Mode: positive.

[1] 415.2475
m=81.0705 h=3903 C6H9+
m=91.0547 h=2685 C7H7+
m=93.0704 h=5117 C7H9+
m=95.0496 h=6728 C6H7O+
m=95.0860 h=4746 C7H11+
m=105.0703 h=6074 C8H9+
m=107.0859 h=6161 C8H11+
m=109.0651 h=5190 C7H9O+
m=109.1015 h=3698 C8H13+
m=119.0857 h=6899 C9H11+
m=121.0650 h=3508 C8H9O+
m=121.1014 h=3274 C9H13+
m=123.0806 h=3654 C8H11O+
m=131.0857 h=2553 C10H11+
m=133.1013 h=5844 C10H13+
m=143.0856 h=2885 C11H11+
m=145.1012 h=4160 C11H13+
m=149.0962 h=2783 C10H13O+
m=161.0961 h=9999 C11H13O+
m=173.1324 h=2771 C13H17+
m=219.1380 h=2981 C14H19O2+
m=415.2443 h=2685 C25H35O5+ precursor
Annotation: The ion is C25H35O5+. Retention time: 12.0 min.

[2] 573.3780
m=81.0705 h=2556 C6H9+
m=93.0703 h=4499 C7H9+
m=95.0496 h=2102
m=95.0860 h=5180 C7H11+
m=105.0703 h=2842 C8H9+
m=107.0859 h=9999 C8H11+
m=109.0651 h=4560 C7H9O+
m=109.1015 h=6269 C8H13+
m=119.0857 h=4677 C9H11+
m=121.1013 h=5009 C9H13+
m=123.0806 h=2407 C8H11O+
m=123.1170 h=2160 C9H15+
m=133.1012 h=2744 C10H13+
m=135.0805 h=7558 C9H11O+
m=137.0961 h=4665 C9H13O+
m=145.1012 h=2325 C11H13+
m=147.1168 h=2700 C11H15+
m=149.0961 h=5063 C10H13O+
m=159.1168 h=2807 C12H15+
m=163.1116 h=2009 C11H15O+
m=189.1272 h=2136
m=573.3797 h=2612 C34H53O7+ precursor
Annotation: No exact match. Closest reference: alisol A 24-acetate, CC(=O)OC(C(O)CC(C)C1=C2CC(O)C3C4(C)CCC(=O)C(C)(C)C4CCC3(C)C2(C)CC1)C(C)(C)O ([M+H-H2O]+ 515.3731), shifted by +58.0055 (+C2H2O2). Ion formula C34H53O7+. The link is tentative. Retention time: 12.0 min.

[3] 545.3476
m=79.0548 h=3593
m=81.0705 h=5551 C6H9+
m=83.0497 h=9999 C5H7O+
m=93.0704 h=6445 C7H9+
m=95.0496 h=3310
m=95.0860 h=5932 C7H11+
m=105.0702 h=4111 C8H9+
m=107.0859 h=7831 C8H11+
m=109.0651 h=4992 C7H9O+
m=109.1015 h=3708 C8H13+
m=111.0807 h=3232 C7H11O+
m=119.0858 h=5810 C9H11+
m=121.1014 h=5380 C9H13+
m=123.0806 h=4855 C8H11O+
m=125.0599 h=3051 C7H9O2+
m=131.0857 h=3589 C10H11+
m=133.1012 h=4001 C10H13+
m=135.0805 h=3078 C9H11O+
m=145.1012 h=3747 C11H13+
m=163.1118 h=3227 C11H15O+
m=173.1327 h=3410 C13H17+
m=545.3416 h=3261 C32H49O7+ precursor
Annotation: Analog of Alisol C monoacetate (CC(=O)OC(CC(C)C1=C2CC(O)C3C4(C)CCC(=O)C(C)(C)C4CCC3(C)C2(C)CC1=O)C1OC1(C)C); mass difference +15.9949, +O. That gives C32H48O7 ([M+H]+). Treat the relationship as a lead only. Retention time: 12.0 min.

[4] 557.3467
m=81.0705 h=4499 C6H9+
m=83.0497 h=5322 C5H7O+
m=93.0703 h=7133 C7H9+
m=95.0860 h=7065 C7H11+
m=99.0445 h=4682 C5H7O2+
m=99.0808 h=3017 C6H11O+
m=105.0702 h=4799 C8H9+
m=107.0858 h=9999 C8H11+
m=109.0651 h=4980 C7H9O+
m=109.1015 h=3393 C8H13+
m=119.0857 h=5556 C9H11+
m=121.1014 h=5161 C9H13+
m=123.0806 h=3032 C8H11O+
m=133.1013 h=4328 C10H13+
m=135.1170 h=3112 C10H15+
m=145.1012 h=4108 C11H13+
m=147.1168 h=3298 C11H15+
m=159.1167 h=2968 C12H15+
m=161.0960 h=3696 C11H13O+
m=163.1116 h=4697 C11H15O+
m=173.1323 h=3117 C13H17+
m=189.1275 h=3095 C13H17O+
Annotation: The ion is C33H49O7+. Retention time: 12.1 min.

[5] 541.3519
m=81.0704 h=5688 C6H9+
m=83.0497 h=8061 C5H7O+
m=91.0547 h=3662 C7H7+
m=93.0703 h=9999 C7H9+
m=94.0737 h=3459
m=95.0860 h=7231 C7H11+
m=105.0702 h=4689 C8H9+
m=107.0859 h=8525 C8H11+
m=109.0651 h=5258 C7H9O+
m=109.1014 h=3859 C8H13+
m=111.0809 h=3149 C7H11O+
m=119.0857 h=5903 C9H11+
m=121.0650 h=5375 C8H9O+
m=121.1013 h=5444 C9H13+
m=123.0806 h=9369 C8H11O+
m=124.0840 h=3945
m=127.0390 h=5576 C6H7O3+
m=133.1013 h=4094 C10H13+
m=135.0806 h=3371 C9H11O+
m=141.0909 h=4604 C8H13O2+
m=145.1013 h=3506 C11H13+
m=163.1118 h=3901 C11H15O+
Annotation: The ion is C33H49O6+. Retention time: 12.1 min.

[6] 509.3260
m=81.0705 h=5678 C6H9+
m=83.0497 h=8207 C5H7O+
m=91.0547 h=4033 C7H7+
m=93.0704 h=6869 C7H9+
m=95.0860 h=7812 C7H11+
m=105.0703 h=6274 C8H9+
m=107.0859 h=9999 C8H11+
m=109.0651 h=5322 C7H9O+
m=109.1014 h=5058 C8H13+
m=119.0858 h=6908 C9H11+
m=121.0649 h=3996 C8H9O+
m=121.1014 h=6450 C9H13+
m=123.0806 h=4331 C8H11O+
m=131.0857 h=3879 C10H11+
m=133.1012 h=6225 C10H13+
m=135.0806 h=4731 C9H11O+
m=145.1014 h=5820 C11H13+
m=149.0961 h=3674 C10H13O+
m=159.1171 h=3996 C12H15+
m=161.0962 h=4023 C11H13O+
m=163.1119 h=4279 C11H15O+
m=173.1329 h=3681 C13H17+
Annotation: Ion formula probably C32H45O5+. Retention time: 12.1 min.

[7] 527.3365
m=81.0705 h=5297 C6H9+
m=83.0497 h=6757 C5H7O+
m=93.0703 h=6606 C7H9+
m=95.0496 h=5019 C6H7O+
m=95.0860 h=7812 C7H11+
m=105.0702 h=5356 C8H9+
m=107.0858 h=9999 C8H11+
m=109.0651 h=5668 C7H9O+
m=109.1014 h=4255 C8H13+
m=111.0807 h=3186 C7H11O+
m=119.0857 h=5903 C9H11+
m=121.0650 h=3498 C8H9O+
m=121.1013 h=6342 C9H13+
m=123.0806 h=7031 C8H11O+
m=133.1012 h=6723 C10H13+
m=135.0805 h=4375 C9H11O+
m=139.1117 h=3740 C9H15O+
m=145.1012 h=4191 C11H13+
m=161.0961 h=5668 C11H13O+
m=162.0995 h=3169
m=173.1328 h=3996 C13H17+
m=185.1173 h=4465 C10H17O3+
Annotation: Ion formula probably C32H47O6+. Retention time: 12.2 min.

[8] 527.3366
m=81.0704 h=5078 C6H9+
m=83.0497 h=6537 C5H7O+
m=91.0547 h=3117 C7H7+
m=93.0703 h=6542 C7H9+
m=95.0496 h=5268 C6H7O+
m=95.0860 h=7968 C7H11+
m=105.0702 h=5454 C8H9+
m=107.0858 h=9999 C8H11+
m=108.0892 h=3689
m=109.0651 h=5859 C7H9O+
m=109.1014 h=4443 C8H13+
m=119.0857 h=5995 C9H11+
m=121.0649 h=3449 C8H9O+
m=121.1013 h=5820 C9H13+
m=123.0806 h=7021 C8H11O+
m=133.1012 h=6796 C10H13+
m=134.1045 h=3122
m=135.0805 h=3933 C9H11O+
m=145.1013 h=4072 C11H13+
m=161.0961 h=5678 C11H13O+
m=162.0994 h=3945
m=173.1331 h=3628 C13H17+
Annotation: Ion formula probably C32H47O6+. Retention time: 12.2 min.

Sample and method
Organism or sample type: Streptomyces scabies
MS platform: Q Exactive
Sample: extract: methanol; genotype: wild type; medium: MYM
Study: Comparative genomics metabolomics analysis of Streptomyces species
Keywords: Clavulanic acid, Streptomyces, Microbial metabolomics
